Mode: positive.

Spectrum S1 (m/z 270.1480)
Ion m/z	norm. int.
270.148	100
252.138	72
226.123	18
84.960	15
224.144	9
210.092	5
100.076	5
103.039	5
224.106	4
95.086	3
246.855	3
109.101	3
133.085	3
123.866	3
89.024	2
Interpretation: Ion formula C17H20NO2+; adduct and structure open. Retention 55 s.
Fragment ions: m/z 95.086 C7H11+ (C10H9NO2 lost) | m/z 100.076 C5H10NO+ (C12H10O lost) | m/z 210.092 C14H12NO+ (C3H8O lost) | m/z 224.106 C15H14NO+ (C2H6O lost) | m/z 224.144 C16H18N+ (CH2O2 lost) | m/z 226.123 C15H16NO+ (C2H4O lost) | m/z 252.138 C17H18NO+ (H2O lost) | m/z 270.148 C17H20NO2+ (precursor)

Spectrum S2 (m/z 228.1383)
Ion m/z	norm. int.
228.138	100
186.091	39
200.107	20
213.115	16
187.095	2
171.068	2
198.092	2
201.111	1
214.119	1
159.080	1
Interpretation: Ion formula C15H18NO+; adduct and structure open. Retention 91 s.
Fragment ions: m/z 186.091 C12H12NO+ (C3H6 lost) | m/z 198.092 C13H12NO+ (C2H6 lost) | m/z 200.107 C13H14NO+ (C2H4 lost) | m/z 213.115 C14H15NO+• | m/z 228.138 C15H18NO+ (precursor)

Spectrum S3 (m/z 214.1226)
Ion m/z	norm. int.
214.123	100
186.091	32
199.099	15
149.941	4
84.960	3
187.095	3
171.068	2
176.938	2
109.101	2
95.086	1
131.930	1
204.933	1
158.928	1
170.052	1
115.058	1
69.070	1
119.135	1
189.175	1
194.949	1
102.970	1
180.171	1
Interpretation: Ion C14H16NO+, likely [M+H]+ of C14H15NO; structure open. Retention 75 s.
Fragment ions: m/z 109.101 C8H13+ (C6H3NO lost) | m/z 186.091 C12H12NO+ (C2H4 lost) | m/z 199.099 C13H13NO+• | m/z 214.123 C14H16NO+ (precursor)

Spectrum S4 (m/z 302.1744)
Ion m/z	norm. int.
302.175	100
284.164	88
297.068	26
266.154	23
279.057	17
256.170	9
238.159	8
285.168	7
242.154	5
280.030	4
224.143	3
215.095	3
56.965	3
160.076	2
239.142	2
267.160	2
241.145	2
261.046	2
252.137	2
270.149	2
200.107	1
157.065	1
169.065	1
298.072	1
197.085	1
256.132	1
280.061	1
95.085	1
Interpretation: Ion C18H24NO3+, likely [M+H]+ of C18H23NO3; structure open. Retention 109 s.
Fragment ions: m/z 238.159 C17H20N+ (CH2O2 + H2O lost) | m/z 242.154 C16H20NO+ (C2H4O2 lost) | m/z 256.170 C17H22NO+ (CH2O2 lost) | m/z 266.154 C18H20NO+ (2 H2O lost) | m/z 284.164 C18H22NO2+ (H2O lost) | m/z 302.175 C18H24NO3+ (precursor)

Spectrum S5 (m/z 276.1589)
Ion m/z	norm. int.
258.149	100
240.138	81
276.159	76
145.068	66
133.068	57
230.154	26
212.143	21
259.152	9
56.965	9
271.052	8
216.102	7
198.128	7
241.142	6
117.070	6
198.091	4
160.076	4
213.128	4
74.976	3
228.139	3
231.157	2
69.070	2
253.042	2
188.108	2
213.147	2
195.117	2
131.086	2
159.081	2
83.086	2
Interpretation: Ion C16H22NO3+, likely [M+H]+ of C16H21NO3; structure open. Retention 84 s.
Fragment ions: m/z 117.070 C9H9+ (C7H13NO3 lost) | m/z 198.091 C13H12NO+ (C3H10O2 lost) | m/z 198.128 C14H16N+ (C2H6O3 lost) | m/z 212.143 C15H18N+ (CH2O2 + H2O lost) | m/z 216.102 C13H14NO2+ (C3H8O lost) | m/z 230.154 C15H20NO+ (CH2O2 lost) | m/z 240.138 C16H18NO+ (2 H2O lost) | m/z 258.149 C16H20NO2+ (H2O lost) | m/z 276.159 C16H22NO3+ (precursor)

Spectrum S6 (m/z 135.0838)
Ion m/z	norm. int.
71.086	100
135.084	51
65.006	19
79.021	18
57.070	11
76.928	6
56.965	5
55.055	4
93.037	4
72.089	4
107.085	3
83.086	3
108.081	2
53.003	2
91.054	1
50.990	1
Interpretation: Ion C6H15OS+, likely [M+H]+ of C6H14OS; structure open. Retention 113 s.
Fragment ions: m/z 55.055 C4H7+ (C2H8OS lost) | m/z 57.070 C4H9+ (C2H6OS lost) | m/z 65.006 CH5OS+ (C5H10 lost) | m/z 71.086 C5H11+ (CH4OS lost) | m/z 79.021 C2H7OS+ (C4H8 lost) | m/z 135.084 C6H15OS+ (precursor)

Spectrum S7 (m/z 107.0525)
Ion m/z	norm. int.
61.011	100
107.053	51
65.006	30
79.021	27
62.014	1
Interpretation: Ion C4H11OS+, likely [M+H]+ of C4H10OS; structure open. Retention 27 s.
Candidates for C4H10OS [M+H]+, with the chance of each: Diethyl sulfoxide, CCS(=O)CC, p=0.17 | C=[SH](=O)CCC, p=0.04 | not listed, p=0.79
Fragment ions: m/z 61.011 C2H5S+ (C2H6O lost) | m/z 65.006 CH5OS+ (C3H6 lost) | m/z 79.021 C2H7OS+ (C2H4 lost) | m/z 107.053 C4H11OS+ (precursor)

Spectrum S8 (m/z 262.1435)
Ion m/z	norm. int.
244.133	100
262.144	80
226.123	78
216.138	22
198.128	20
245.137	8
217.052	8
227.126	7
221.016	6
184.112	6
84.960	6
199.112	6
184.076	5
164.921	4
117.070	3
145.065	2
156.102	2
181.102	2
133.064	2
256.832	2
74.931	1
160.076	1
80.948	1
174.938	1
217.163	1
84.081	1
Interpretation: Ion C15H20NO3+, likely [M+H]+ of C15H19NO3; structure open. Retention 30 s.
Candidates for C15H19NO3 [M+H]+, with the chance of each: Sterostrein N, CC1(C)CC2C(O)(C1)C(=O)c1cnccc1C2(C)O, p=0.26 | Psganpene A, CC1=C2CC3(C)C(=CC(O)C(O)C3C)C=C2NC1=O, p=0.05 | not listed, p=0.69
Fragment ions: m/z 184.076 C12H10NO+ (C3H10O2 lost) | m/z 184.112 C13H14N+ (C2H6O3 lost) | m/z 198.128 C14H16N+ (CH2O2 + H2O lost) | m/z 199.112 C14H15O+ (CH5NO2 lost) | m/z 216.138 C14H18NO+ (CH2O2 lost) | m/z 226.123 C15H16NO+ (2 H2O lost) | m/z 244.133 C15H18NO2+ (H2O lost) | m/z 262.144 C15H20NO3+ (precursor)

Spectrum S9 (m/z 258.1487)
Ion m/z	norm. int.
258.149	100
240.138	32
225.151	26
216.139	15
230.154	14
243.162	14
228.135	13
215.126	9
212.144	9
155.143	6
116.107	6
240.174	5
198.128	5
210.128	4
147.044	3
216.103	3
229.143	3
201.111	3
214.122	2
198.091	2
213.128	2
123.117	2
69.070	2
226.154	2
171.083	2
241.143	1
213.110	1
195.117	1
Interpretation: Ion formula C16H20NO2+; adduct and structure open. Retention 116 s.
Fragment ions: m/z 69.070 C5H9+ (C11H11NO2 lost) | m/z 116.107 C6H14NO+ (C10H6O lost) | m/z 123.117 C9H15+ (C7H5NO2 lost) | m/z 147.044 C9H7O2+ (C7H13N lost) | m/z 198.091 C13H12NO+ (C3H8O lost) | m/z 198.128 C14H16N+ (C2H4O2 lost) | m/z 210.128 C15H16N+ (CH4O2 lost) | m/z 212.144 C15H18N+ (CH2O2 lost) | m/z 213.128 C15H17O+ (CH3NO lost) | m/z 214.122 C14H16NO+ (C2H4O lost) | m/z 216.103 C13H14NO2+ (C3H6 lost) | m/z 216.139 C14H18NO+ (C2H2O lost) | m/z 230.154 C15H20NO+ (CO lost) | m/z 240.138 C16H18NO+ (H2O lost) | m/z 258.149 C16H20NO2+ (precursor)

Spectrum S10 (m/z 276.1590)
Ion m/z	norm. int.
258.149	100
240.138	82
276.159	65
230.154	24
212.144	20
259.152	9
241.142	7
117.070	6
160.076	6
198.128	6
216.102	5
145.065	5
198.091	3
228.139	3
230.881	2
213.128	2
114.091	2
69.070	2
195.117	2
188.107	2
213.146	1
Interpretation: Ion C16H22NO3+, likely [M+H]+ of C16H21NO3; structure open. Retention 53 s.
Fragment ions: m/z 117.070 C9H9+ (C7H13NO3 lost) | m/z 145.065 C10H9O+ (C6H13NO2 lost) | m/z 160.076 C10H10NO+ (C6H12O2 lost) | m/z 198.128 C14H16N+ (C2H6O3 lost) | m/z 212.144 C15H18N+ (CH2O2 + H2O lost) | m/z 216.102 C13H14NO2+ (C3H8O lost) | m/z 230.154 C15H20NO+ (CH2O2 lost) | m/z 240.138 C16H18NO+ (2 H2O lost) | m/z 258.149 C16H20NO2+ (H2O lost) | m/z 276.159 C16H22NO3+ (precursor)

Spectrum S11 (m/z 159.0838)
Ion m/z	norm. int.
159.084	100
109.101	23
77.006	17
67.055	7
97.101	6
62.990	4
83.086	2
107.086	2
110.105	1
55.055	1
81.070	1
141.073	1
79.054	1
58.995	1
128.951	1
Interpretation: Ion formula C8H15OS+; adduct and structure open. Retention 116 s.
Fragment ions: m/z 62.990 CH3OS+ (C7H12 lost) | m/z 67.055 C5H7+ (C3H8OS lost) | m/z 77.006 C2H5OS+ (C6H10 lost) | m/z 83.086 C6H11+ (C2H4OS lost) | m/z 97.101 C7H13+ (CH2OS lost) | m/z 107.086 C8H11+ (H4OS lost) | m/z 109.101 C8H13+ (H2OS lost) | m/z 159.084 C8H15OS+ (precursor)

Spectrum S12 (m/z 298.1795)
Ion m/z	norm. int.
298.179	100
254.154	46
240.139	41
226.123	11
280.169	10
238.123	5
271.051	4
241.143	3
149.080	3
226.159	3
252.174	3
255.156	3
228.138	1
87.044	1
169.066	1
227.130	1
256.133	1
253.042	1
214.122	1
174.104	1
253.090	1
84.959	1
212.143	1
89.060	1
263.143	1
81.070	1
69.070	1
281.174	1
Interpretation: Ion formula C19H24NO2+; adduct and structure open. Retention 106 s.
Fragment ions: m/z 226.123 C15H16NO+ (C4H8O lost) | m/z 226.159 C16H20N+ (C3H4O2 lost) | m/z 238.123 C16H16NO+ (C3H8O lost) | m/z 240.139 C16H18NO+ (C3H6O lost) | m/z 252.174 C18H22N+ (CH2O2 lost) | m/z 254.154 C17H20NO+ (C2H4O lost) | m/z 280.169 C19H22NO+ (H2O lost) | m/z 298.179 C19H24NO2+ (precursor)

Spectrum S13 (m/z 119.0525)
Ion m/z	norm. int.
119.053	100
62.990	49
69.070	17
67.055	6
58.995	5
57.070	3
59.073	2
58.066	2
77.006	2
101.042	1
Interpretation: Ion C5H11OS+, likely [M+H]+ of C5H10OS; structure open. Retention 29 s.
Candidates for C5H10OS [M+H]+, with the chance of each: 3-methyl-1-sulfinylbutane, CC(C)CC=S=O, p=0.41 | 1-sulfinylpentane, CCCCC=[S+][O-] (in silico), p=0.06 | 2-methyl-1-sulfinylbutane, CCC(C)C=S=O, p=0.05 | not listed, p=0.48
Fragment ions: m/z 57.070 C4H9+ (CH2OS lost) | m/z 58.995 C2H3S+ (C3H8O lost) | m/z 62.990 CH3OS+ (C4H8 lost) | m/z 67.055 C5H7+ (H4OS lost) | m/z 69.070 C5H9+ (H2OS lost) | m/z 119.053 C5H11OS+ (precursor)

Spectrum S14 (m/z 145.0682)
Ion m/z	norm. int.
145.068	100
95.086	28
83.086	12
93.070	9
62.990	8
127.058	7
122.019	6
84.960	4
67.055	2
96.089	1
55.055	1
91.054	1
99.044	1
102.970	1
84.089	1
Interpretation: Ion formula C7H13OS+; adduct and structure open. Retention 91 s.
Fragment ions: m/z 55.055 C4H7+ (C3H6OS lost) | m/z 62.990 CH3OS+ (C6H10 lost) | m/z 67.055 C5H7+ (C2H6OS lost) | m/z 83.086 C6H11+ (CH2OS lost) | m/z 93.070 C7H9+ (H4OS lost) | m/z 95.086 C7H11+ (H2OS lost) | m/z 127.058 C7H11S+ (H2O lost) | m/z 145.068 C7H13OS+ (precursor)

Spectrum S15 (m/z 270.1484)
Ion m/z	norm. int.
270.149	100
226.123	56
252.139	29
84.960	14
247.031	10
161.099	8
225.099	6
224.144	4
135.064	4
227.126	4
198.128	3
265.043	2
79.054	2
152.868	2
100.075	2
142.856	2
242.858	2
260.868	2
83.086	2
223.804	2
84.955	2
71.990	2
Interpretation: Ion formula C17H20NO2+; adduct and structure open. Retention 78 s.
Fragment ions: m/z 79.054 C6H7+ (C11H13NO2 lost) | m/z 198.128 C14H16N+ (C3H4O2 lost) | m/z 224.144 C16H18N+ (CH2O2 lost) | m/z 226.123 C15H16NO+ (C2H4O lost) | m/z 252.139 C17H18NO+ (H2O lost) | m/z 270.149 C17H20NO2+ (precursor)

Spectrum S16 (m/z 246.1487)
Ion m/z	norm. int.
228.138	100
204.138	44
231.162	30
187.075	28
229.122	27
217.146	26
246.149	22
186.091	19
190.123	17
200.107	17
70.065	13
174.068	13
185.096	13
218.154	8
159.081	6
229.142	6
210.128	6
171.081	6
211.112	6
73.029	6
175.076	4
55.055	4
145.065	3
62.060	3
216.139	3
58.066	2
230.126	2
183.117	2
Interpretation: Ion formula C15H20NO2+; adduct and structure open. Retention 117 s.
Fragment ions: m/z 70.065 C4H8N+ (C11H12O2 lost) | m/z 73.029 C3H5O2+ (C12H15N lost) | m/z 159.081 C11H11O+ (C4H9NO lost) | m/z 171.081 C12H11O+ (C3H9NO lost) | m/z 174.068 C11H10O2+• | m/z 175.076 C11H11O2+ (C4H9N lost) | m/z 185.096 C13H13O+ (C2H7NO lost) | m/z 186.091 C12H12NO+ (C3H8O lost) | m/z 187.075 C12H11O2+ (C3H9N lost) | m/z 190.123 C12H16NO+ (C3H4O lost) | m/z 200.107 C13H14NO+ (C2H6O lost) | m/z 204.138 C13H18NO+ (C2H2O lost) | m/z 210.128 C15H16N+ (2 H2O lost) | m/z 211.112 C15H15O+ (H2O + NH3 lost) | m/z 217.146 C14H19NO+• | m/z 218.154 C14H20NO+ (CO lost) | m/z 228.138 C15H18NO+ (H2O lost) | m/z 229.122 C15H17O2+ (NH3 lost) | m/z 246.149 C15H20NO2+ (precursor)

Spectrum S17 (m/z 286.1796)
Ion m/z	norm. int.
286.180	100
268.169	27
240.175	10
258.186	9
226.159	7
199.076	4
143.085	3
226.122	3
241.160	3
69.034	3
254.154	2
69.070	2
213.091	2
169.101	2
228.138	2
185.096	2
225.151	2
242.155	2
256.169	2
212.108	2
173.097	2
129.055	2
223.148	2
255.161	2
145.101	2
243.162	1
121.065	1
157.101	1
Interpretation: Ion formula C18H24NO2+; adduct and structure open. Retention 118 s.
Fragment ions: m/z 69.034 C4H5O+ | m/z 69.070 C5H9+ | m/z 121.065 C8H9O+ (C10H15NO lost) | m/z 143.085 C11H11+ (C7H13NO2 lost) | m/z 145.101 C11H13+ (C7H11NO2 lost) | m/z 157.101 C12H13+ (C6H11NO2 lost) | m/z 169.101 C13H13+ (C5H11NO2 lost) | m/z 173.097 C12H13O+ (C6H11NO lost) | m/z 185.096 C13H13O+ (C5H11NO lost) | m/z 199.076 C13H11O2+ (C5H13N lost) | m/z 212.108 C14H14NO+ (C4H10O lost) | m/z 213.091 C14H13O2+ (C4H11N lost) | m/z 223.148 C17H19+ (CH5NO2 lost) | m/z 226.122 C15H16NO+ (C3H8O lost) | m/z 226.159 C16H20N+ (C2H4O2 lost) | m/z 228.138 C15H18NO+ (C3H6O lost) | m/z 240.175 C17H22N+ (CH2O2 lost) | m/z 242.155 C16H20NO+ (C2H4O lost) | m/z 254.154 C17H20NO+ (CH4O lost) | m/z 256.169 C17H22NO+ (CH2O lost) | m/z 258.186 C17H24NO+ (CO lost) | m/z 268.169 C18H22NO+ (H2O lost) | m/z 286.180 C18H24NO2+ (precursor)

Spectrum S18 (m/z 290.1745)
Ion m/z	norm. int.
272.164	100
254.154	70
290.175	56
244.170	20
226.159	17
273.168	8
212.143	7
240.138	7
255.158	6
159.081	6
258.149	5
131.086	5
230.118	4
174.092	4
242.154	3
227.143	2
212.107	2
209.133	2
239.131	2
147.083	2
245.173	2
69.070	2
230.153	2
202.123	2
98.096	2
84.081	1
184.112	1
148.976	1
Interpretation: Ion formula C17H24NO3+; adduct and structure open. Retention 99 s.
Fragment ions: m/z 131.086 C10H11+ (C7H13NO3 lost) | m/z 159.081 C11H11O+ (C6H13NO2 lost) | m/z 212.143 C15H18N+ (C2H6O3 lost) | m/z 226.159 C16H20N+ (CH2O2 + H2O lost) | m/z 230.118 C14H16NO2+ (C3H8O lost) | m/z 240.138 C16H18NO+ (CH6O2 lost) | m/z 244.170 C16H22NO+ (CH2O2 lost) | m/z 254.154 C17H20NO+ (2 H2O lost) | m/z 258.149 C16H20NO2+ (CH4O lost) | m/z 272.164 C17H22NO2+ (H2O lost) | m/z 290.175 C17H24NO3+ (precursor)

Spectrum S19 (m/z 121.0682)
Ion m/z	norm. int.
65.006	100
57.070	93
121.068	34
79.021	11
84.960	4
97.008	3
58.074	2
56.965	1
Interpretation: Ion C5H13OS+, likely [M+H]+ of C5H12OS; structure open. Retention 73 s.
Fragment ions: m/z 57.070 C4H9+ (CH4OS lost) | m/z 65.006 CH5OS+ (C4H8 lost) | m/z 79.021 C2H7OS+ (C3H6 lost) | m/z 121.068 C5H13OS+ (precursor)

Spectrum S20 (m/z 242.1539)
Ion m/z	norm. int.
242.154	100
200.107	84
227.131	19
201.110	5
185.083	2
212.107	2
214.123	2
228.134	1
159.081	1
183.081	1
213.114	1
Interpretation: Ion formula C16H20NO+; adduct and structure open. Retention 103 s.
Fragment ions: m/z 200.107 C13H14NO+ (C3H6 lost) | m/z 227.131 C15H17NO+• | m/z 242.154 C16H20NO+ (precursor)

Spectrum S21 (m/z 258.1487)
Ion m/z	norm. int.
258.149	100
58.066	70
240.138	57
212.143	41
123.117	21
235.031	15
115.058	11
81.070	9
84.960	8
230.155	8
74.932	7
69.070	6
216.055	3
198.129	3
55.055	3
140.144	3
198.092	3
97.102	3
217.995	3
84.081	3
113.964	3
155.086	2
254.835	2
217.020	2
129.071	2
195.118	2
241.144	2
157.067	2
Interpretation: Ion formula C16H20NO2+; adduct and structure open. Retention 60 s.
Fragment ions: m/z 55.055 C4H7+ | m/z 58.066 C3H8N+ | m/z 69.070 C5H9+ (C11H11NO2 lost) | m/z 81.070 C6H9+ (C10H11NO2 lost) | m/z 97.102 C7H13+ (C9H7NO2 lost) | m/z 123.117 C9H15+ (C7H5NO2 lost) | m/z 198.092 C13H12NO+ (C3H8O lost) | m/z 212.143 C15H18N+ (CH2O2 lost) | m/z 230.155 C15H20NO+ (CO lost) | m/z 240.138 C16H18NO+ (H2O lost) | m/z 258.149 C16H20NO2+ (precursor)

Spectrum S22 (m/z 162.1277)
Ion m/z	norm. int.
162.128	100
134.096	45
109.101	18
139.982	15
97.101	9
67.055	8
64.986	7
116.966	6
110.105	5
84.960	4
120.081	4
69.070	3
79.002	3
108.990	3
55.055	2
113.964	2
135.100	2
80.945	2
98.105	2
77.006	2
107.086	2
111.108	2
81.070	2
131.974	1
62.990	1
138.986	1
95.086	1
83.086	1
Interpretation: Ion C11H16N+, likely [M+H]+ of C11H15N; structure open. Retention 118 s.
Fragment ions: m/z 55.055 C4H7+ (C7H9N lost) | m/z 67.055 C5H7+ (C6H9N lost) | m/z 69.070 C5H9+ (C6H7N lost) | m/z 97.101 C7H13+ (C4H3N lost) | m/z 109.101 C8H13+ (C3H3N lost) | m/z 120.081 C8H10N+ (C3H6 lost) | m/z 134.096 C9H12N+ (C2H4 lost) | m/z 162.128 C11H16N+ (precursor)

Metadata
Source given for the study: environmental samples
Instrument: Q Exactive
Preparation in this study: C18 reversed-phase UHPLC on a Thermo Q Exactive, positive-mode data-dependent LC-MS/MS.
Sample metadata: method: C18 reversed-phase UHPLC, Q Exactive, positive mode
Dataset: EMP 500 Metabolomics
